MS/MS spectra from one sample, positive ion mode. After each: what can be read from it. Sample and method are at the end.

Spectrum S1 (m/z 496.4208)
89.0598 100
90.0631 5
133.0862 59
134.0895 4
177.1124 15
195.1231 4
239.1490 3
283.1751 42 C12H27O7+
284.1785 6
Assignment: Ion C26H58NO7+, likely [M+NH4]+ of C26H54O7; structure open. Class: Organooxygen compounds. Confidence 0.92. RT = 6.6 min.
Chance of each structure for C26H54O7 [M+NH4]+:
3,6,9,12,15,18-Hexaoxadotriacontan-1-ol, CCCCCCCCCCCCCCOCCOCCOCCOCCOCCOCCO (30%)
CCCCCCCCCCCCC(C)OCCOCCOCCOCCOCCOCCO (in silico) (7%)
not listed (63%)

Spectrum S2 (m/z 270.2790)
57.0703 17 C4H9+
71.0858 27 C5H11+
73.0397 3
91.8922 2
135.0030 12
140.8831 2
158.1540 37 C9H20NO+
159.1570 3
184.8890 9
270.2791 100 C17H36NO+ (precursor)
Assignment: Ion C17H36NO+, likely [M+H]+ of C17H35NO; structure open. Confidence 0.97. RT = 6.6 min.
Chance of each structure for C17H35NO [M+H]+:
N-octylnonanamide, CCCCCCCCNC(=O)CCCCCCCC (14%)
N,N-bis(2-ethylhexyl)formamide, CCCCC(CC)CN(C=O)CC(CC)CCCC (12%)
N,N-dioctylformamide, CCCCCCCCN(C=O)CCCCCCCC (4%)
7-methyl-N-octyloctanamide, CCCCCCCCNC(=O)CCCCCC(C)C (4%)
not listed (66%)

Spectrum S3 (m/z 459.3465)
69.0702 12 C5H9+
81.0700 10 C6H9+
95.0855 10 C7H11+
97.1012 10 C7H13+
109.1012 10 C8H13+
119.0858 17 C9H11+
149.0959 9 C10H13O+
165.0911 100 C10H13O2+
166.0945 11
205.1225 11 C13H17O2+
Assignment: The ion is C29H47O4+. Confidence 1.00. RT = 6.7 min

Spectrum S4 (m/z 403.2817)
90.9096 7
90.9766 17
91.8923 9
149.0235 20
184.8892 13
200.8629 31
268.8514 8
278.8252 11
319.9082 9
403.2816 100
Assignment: No confident match or formula. RT = 6.7 min

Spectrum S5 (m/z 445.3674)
57.0705 8 C4H9+
69.0702 19 C5H9+
83.0857 13 C6H11+
90.9767 11
97.1014 7 C7H13+
149.0965 8 C10H13O+
165.0912 100 C10H13O2+
166.0944 10
205.1227 15 C13H17O2+
427.3578 8 C29H47O2+ loss of H2O
Assignment: Ion C29H49O3+, likely [M+H]+ of C29H48O3; structure open. Confidence 0.84. RT = 6.8 min.
Chance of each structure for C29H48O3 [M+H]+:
Cc1c(C)c2c(c(C)c1O)CC(=O)C(C)(CCCC(C)CCCC(C)CCCC(C)C)O2 (17%)
Cc1c(C)c2c(c(C)c1O)CCC(C)(CCCC(C)CCCC(C)CCCC1(C)CO1)O2 (in silico) (6%)
not listed (77%)

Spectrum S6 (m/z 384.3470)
57.0704 28 C4H9+
69.0702 35 C5H9+
81.0700 27 C6H9+
83.0857 36 C6H11+
95.0855 28 C7H11+
97.1013 35 C7H13+
303.3048 25 C22H39+ loss of CH7NO3
321.3149 37 C22H41O+ loss of CH5NO2
338.3415 100 C22H44NO+ loss of CH2O2
339.3453 28
Assignment: Ion C23H46NO3+, likely [M+H]+ of C23H45NO3; structure open. Confidence 0.94. RT = 7.0 min.
Chance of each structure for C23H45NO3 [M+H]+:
23-amino-23-oxotricosanoic acid, NC(=O)CCCCCCCCCCCCCCCCCCCCCC(=O)O (14%)
not listed (86%)

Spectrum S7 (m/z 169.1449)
59.0608 67 C2H7N2+
83.0605 38 C4H7N2+ loss of C4H10N2
85.0761 18 C4H9N2+ loss of C4H8N2
98.0713 39 C4H8N3+ loss of C4H9N
109.0762 17 C6H9N2+ loss of C2H8N2
110.0715 24 C5H8N3+ loss of C3H9N
111.0918 100 C6H11N2+ loss of C2H6N2
124.0872 66 C6H10N3+ loss of C2H7N
126.1027 26 C6H12N3+ loss of C2H5N
169.1450 34 C8H17N4+ (precursor)
Assignment: The ion is C8H17N4+. Confidence 0.99. RT = 7.2 min

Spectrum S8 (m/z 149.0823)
66.0342 6 C4H4N+ loss of C3H5N3
67.0294 100 C3H3N2+ loss of C4H6N2
81.0449 6 C4H5N2+ loss of C3H4N2
107.0605 17 C6H7N2+ loss of CH2N2
108.0557 10 C5H6N3+ loss of C2H3N
108.0683 15 C6H8N2+•
109.0761 12 C6H9N2+ loss of CN2
122.0714 25 C6H8N3+ loss of HCN
140.0821 7
149.0823 37 C7H9N4+ (precursor)
Assignment: The ion is C7H9N4+. Confidence 1.00. RT = 7.2 min

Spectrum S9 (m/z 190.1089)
67.0294 26 C3H3N2+
107.0605 22 C6H7N2+ loss of C3H5N3
108.0557 18 C5H6N3+ loss of C4H6N2
122.0714 12 C6H8N3+ loss of C3H4N2
148.0871 35 C8H10N3+ loss of CH2N2
148.9963 12
149.0824 100 C7H9N4+ loss of C2H3N
167.0067 21
173.0827 14 C9H9N4+ loss of NH3
190.1090 41 C9H12N5+ (precursor)
Assignment: The ion is C9H12N5+. Confidence 0.99. RT = 7.3 min

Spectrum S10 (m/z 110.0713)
68.0498 11 C4H6N+ loss of CH2N2
69.0450 28 C3H5N2+ loss of C2H3N
70.0654 16 C4H8N+ loss of CN2
82.0652 2
83.0605 6 C4H7N2+ loss of HCN
88.0043 17
93.0448 3 C5H5N2+ loss of NH3
94.0651 3
97.0096 5
110.0714 100 C5H8N3+ (precursor)
Assignment: The ion is C5H8N3+. Confidence 1.00. RT = 7.3 min

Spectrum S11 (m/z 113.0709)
54.0343 14 C3H4N+ loss of C2H5NO
69.0450 15 C3H5N2+ loss of C2H4O
70.0654 38 C4H8N+ loss of HNCO
71.0606 23 C3H7N2+ loss of C2H2O
83.0605 100 C4H7N2+ loss of CH2O
85.0761 9 C4H9N2+ loss of CO
95.0604 18 C5H7N2+ loss of H2O
96.0808 18
97.0761 12
113.0710 42 C5H9N2O+ (precursor)
Assignment: Ion C5H9N2O+, likely [M+H]+ of C5H8N2O; structure open. Confidence 0.77. RT = 7.3 min

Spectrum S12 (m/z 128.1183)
59.0608 29 C2H7N2+ loss of C4H7N
60.0448 18
70.0654 45 C4H8N+ loss of C2H6N2
83.0605 12 C4H7N2+ loss of C2H7N
84.0809 4
85.0761 33 C4H9N2+ loss of C2H5N
86.0601 4
111.0918 100 C6H11N2+ loss of NH3
112.0951 6
128.1185 14 C6H14N3+ (precursor)
Assignment: The ion is C6H14N3+. Confidence 1.00. RT = 7.4 min.
Chance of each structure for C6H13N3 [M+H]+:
2-(2-methyl-4,5-dihydroimidazol-1-yl)ethanamine, CC1=NCCN1CCN (10%)
not listed (90%)

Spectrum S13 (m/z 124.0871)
54.0343 2 C3H4N+ loss of C3H6N2
56.0499 1 C3H6N+ loss of C3H4N2
81.0449 11 C4H5N2+ loss of C2H5N
82.0527 11
83.0605 24 C4H7N2+ loss of C2H3N
84.0445 1
96.0682 2
97.0761 1 C5H9N2+ loss of HCN
107.0605 4 C6H7N2+ loss of NH3
124.0872 100 C6H10N3+ (precursor)
Assignment: The ion is C6H10N3+. Confidence 1.00. RT = 7.4 min

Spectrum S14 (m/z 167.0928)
109.0762 5 C6H9N2+ loss of CH2N2O
124.0872 23 C6H10N3+ loss of HNCO
125.0824 100 C5H9N4+ loss of C2H2O
126.0857 6
150.1027 5
167.0929 12 C7H11N4O+ (precursor)
Assignment: Ion C7H11N4O+, likely [M+H]+ of C7H10N4O; structure open. Confidence 0.95. RT = 7.4 min.
Chance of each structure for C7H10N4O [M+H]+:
CC(=O)Nc1nc(C)nc(C)n1 (in silico) (6%)
CC(=O)Nc1nnc(C)c(C)n1 (in silico) (5%)
N-[6-(methylamino)pyrimidin-4-yl]acetamide, CNc1cc(NC(C)=O)ncn1 (4%)
not listed (85%)

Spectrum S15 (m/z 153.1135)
70.0654 18 C4H8N+ loss of C3H5N3
85.0761 15 C4H9N2+ loss of C3H4N2
95.0604 27 C5H7N2+ loss of C2H6N2
109.0761 15 C6H9N2+ loss of CH4N2
110.0714 32 C5H8N3+ loss of C2H5N
111.0792 32
111.0918 36 C6H11N2+ loss of CH2N2
112.0870 100 C5H10N3+ loss of C2H3N
136.0873 36 C7H10N3+ loss of NH3
153.1136 58 C7H13N4+ (precursor)
Assignment: The ion is C7H13N4+. Confidence 1.00. RT = 7.5 min

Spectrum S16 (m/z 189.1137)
66.0341 13 C4H4N+
67.0294 61 C3H3N2+
80.0496 12 C5H6N+
107.0605 63 C6H7N2+ loss of C4H6N2
108.0556 11 C5H6N3+ loss of C5H7N
148.0871 73 C8H10N3+ loss of C2H3N
148.9961 13
149.0823 100 C7H9N4+ loss of C3H4
167.0067 12
189.1138 30 C10H13N4+ (precursor)
Assignment: Ion formula probably C10H13N4+. Confidence 0.69. RT = 7.6 min

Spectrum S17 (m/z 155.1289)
69.0450 36 C3H5N2+ loss of C4H10N2
72.0810 11 C4H10N+ loss of C3H5N3
97.0760 19 C5H9N2+ loss of C2H6N2
109.0762 12 C6H9N2+ loss of CH6N2
110.0714 100 C5H8N3+ loss of C2H7N
111.0918 15 C6H11N2+ loss of CH4N2
112.0869 16 C5H10N3+ loss of C2H5N
114.1027 20 C5H12N3+ loss of C2H3N
138.1028 15 C7H12N3+ loss of NH3
155.1294 20 C7H15N4+ (precursor)
Assignment: The ion is C7H15N4+. Confidence 1.00. RT = 7.6 min

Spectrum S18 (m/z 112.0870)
68.0498 10 C4H6N+ loss of CH4N2
70.0654 31 C4H8N+ loss of CH2N2
71.0606 21 C3H7N2+ loss of C2H3N
83.0605 40 C4H7N2+ loss of CH3N
85.0761 8 C4H9N2+ loss of HCN
88.0043 7
89.0020 14
95.0604 11 C5H7N2+ loss of NH3
96.0807 14
112.0870 100 C5H10N3+ (precursor)
Assignment: The ion is C5H10N3+. Confidence 1.00. RT = 7.6 min

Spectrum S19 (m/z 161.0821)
79.0292 23 C4H3N2+ loss of C4H6N2
80.0370 33 C4H4N2+•
81.0449 15 C4H5N2+ loss of C4H4N2
82.0527 14
93.0448 24 C5H5N2+ loss of C3H4N2
120.0558 88 C6H6N3+ loss of C2H3N
121.0636 100 C6H7N3+•
122.0713 26 C6H8N3+ loss of C2HN
138.0665 15
161.0822 80 C8H9N4+ (precursor)
Assignment: The ion is C8H9N4+. Confidence 1.00. RT = 7.6 min

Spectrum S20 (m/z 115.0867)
56.0499 23 C3H6N+ loss of C2H5NO
58.0656 9 C3H8N+ loss of C2H3NO
59.0370 10
59.0608 9 C2H7N2+ loss of C3H4O
70.0654 100 C4H8N+ loss of CH3NO
72.0810 46 C4H10N+ loss of HNCO
73.0762 45 C3H9N2+ loss of C2H2O
75.0105 11
97.0761 57 C5H9N2+ loss of H2O
115.0868 9 C5H11N2O+ (precursor)
Assignment: Ion C5H11N2O+, likely [M+H]+ of C5H10N2O; structure open. Confidence 0.91. RT = 7.7 min

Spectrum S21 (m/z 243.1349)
90.9767 6
107.9669 13
120.0558 12 C6H6N3+
161.0822 75 C8H9N4+ loss of C4H6N2
162.0855 6
179.0929 14
202.1091 100 C10H12N5+ loss of C2H3N
203.1126 9
220.1192 48
243.1354 18 C12H15N6+ (precursor)
Assignment: The ion is C12H15N6+. This ion alone may not settle the call. Confidence 0.97. RT = 7.7 min

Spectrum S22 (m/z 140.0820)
56.0499 8 C3H6N+ loss of C3H4N2O
95.0603 26 C5H7N2+ loss of CH3NO
97.0760 11 C5H9N2+ loss of HNCO
98.0713 100 C4H8N3+ loss of C2H2O
99.0553 12 C4H7N2O+ loss of C2H3N
99.0917 9
116.9720 21
122.0714 48 C6H8N3+ loss of H2O
123.0918 12
140.0821 31 C6H10N3O+ (precursor)
Assignment: The ion is C6H10N3O+. Confidence 0.99. RT = 7.7 min

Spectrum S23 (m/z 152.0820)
88.0043 57
89.0020 21
95.0604 29 C5H7N2+ loss of C2H3NO
109.0761 20 C6H9N2+ loss of HNCO
110.0714 55 C5H8N3+ loss of C2H2O
111.0792 59
111.0917 35
112.0870 100
122.0714 26 C6H8N3+ loss of CH2O
136.0872 46
Assignment: The ion is C7H10N3O+. Confidence 0.99. RT = 7.7 min

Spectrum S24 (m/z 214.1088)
91.0291 17 C5H3N2+
132.0559 61 C7H6N3+ loss of C4H6N2
133.0637 26 C7H7N3+•
134.0716 21 C7H8N3+ loss of C4H4N2
173.0824 91 C9H9N4+ loss of C2H3N
174.0903 100 C9H10N4+•
175.0986 18 C9H11N4+ loss of C2HN
188.1060 16 C10H12N4+•
192.0195 19
214.1090 46 C11H12N5+ (precursor)
Assignment: The ion is C11H12N5+. Confidence 0.96. RT = 7.7 min

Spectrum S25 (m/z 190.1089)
67.0294 68 C3H3N2+
80.0496 8 C5H6N+
107.0605 21 C6H7N2+ loss of C3H5N3
108.0557 11 C5H6N3+ loss of C4H6N2
124.0871 9 C6H10N3+ loss of C3H2N2
148.0871 22 C8H10N3+ loss of CH2N2
148.9961 14
149.0823 100 C7H9N4+ loss of C2H3N
167.0066 13
190.1091 13 C9H12N5+ (precursor)
Assignment: The ion is C9H12N5+. Confidence 0.99. RT = 7.8 min

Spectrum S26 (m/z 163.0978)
54.0343 40 C3H4N+
80.0370 14 C4H4N2+•
81.0449 41 C4H5N2+ loss of C4H6N2
82.0527 40
97.0761 15 C5H9N2+ loss of C3H2N2
121.0635 11 C6H7N3+•
122.0714 100 C6H8N3+ loss of C2H3N
123.0791 39 C6H9N3+•
136.0872 48 C7H10N3+ loss of HCN
163.0978 83 C8H11N4+ (precursor)
Assignment: The ion is C8H11N4+. Confidence 1.00. RT = 7.8 min

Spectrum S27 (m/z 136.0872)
55.0421 12
68.0498 14 C4H6N+ loss of C3H4N2
93.0448 13 C5H5N2+ loss of C2H5N
95.0604 52 C5H7N2+ loss of C2H3N
96.0556 20 C4H6N3+ loss of C3H4
96.0682 36
109.0762 46 C6H9N2+ loss of HCN
111.0554 14
134.0715 14
136.0872 100 C7H10N3+ (precursor)
Assignment: The ion is C7H10N3+. Confidence 0.94. RT = 7.8 min

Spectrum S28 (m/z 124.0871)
54.0344 4 C3H4N+ loss of C3H6N2
56.0500 2 C3H6N+ loss of C3H4N2
81.0449 25 C4H5N2+ loss of C2H5N
82.0527 33
83.0564 3
83.0605 23 C4H7N2+ loss of C2H3N
95.0604 1 C5H7N2+ loss of CH3N
97.0761 2 C5H9N2+ loss of HCN
107.0605 4 C6H7N2+ loss of NH3
124.0872 100 C6H10N3+ (precursor)
Assignment: The ion is C6H10N3+. Confidence 1.00. RT = 7.9 min

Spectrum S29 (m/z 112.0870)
68.0498 10 C4H6N+ loss of CH4N2
69.0450 7 C3H5N2+ loss of C2H5N
70.0654 30 C4H8N+ loss of CH2N2
71.0607 19 C3H7N2+ loss of C2H3N
83.0605 23 C4H7N2+ loss of CH3N
88.0043 8
89.0020 15
95.0604 11 C5H7N2+ loss of NH3
96.0808 14
112.0871 100 C5H10N3+ (precursor)
Assignment: The ion is C5H10N3+. Confidence 1.00. RT = 8.0 min

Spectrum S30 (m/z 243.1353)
107.9668 5
120.0559 9 C6H6N3+
161.0822 75 C8H9N4+ loss of C4H6N2
162.0848 4
163.0979 5 C8H11N4+ loss of C4H4N2
179.0931 17
202.1091 100 C10H12N5+ loss of C2H3N
203.1125 11
220.1193 49
243.1349 14 C12H15N6+ (precursor)
Assignment: The ion is C12H15N6+. This ion alone may not settle the call. Confidence 0.97. RT = 8.1 min

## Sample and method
Organism: Homo sapiens
MS platform: Q Exactive
Study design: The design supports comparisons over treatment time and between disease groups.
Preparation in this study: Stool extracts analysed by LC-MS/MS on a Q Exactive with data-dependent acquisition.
Run details: time: week 6; material: feces; clinical group: Crohn's disease
Title: Untargeted Metabolomics Samples UCSD
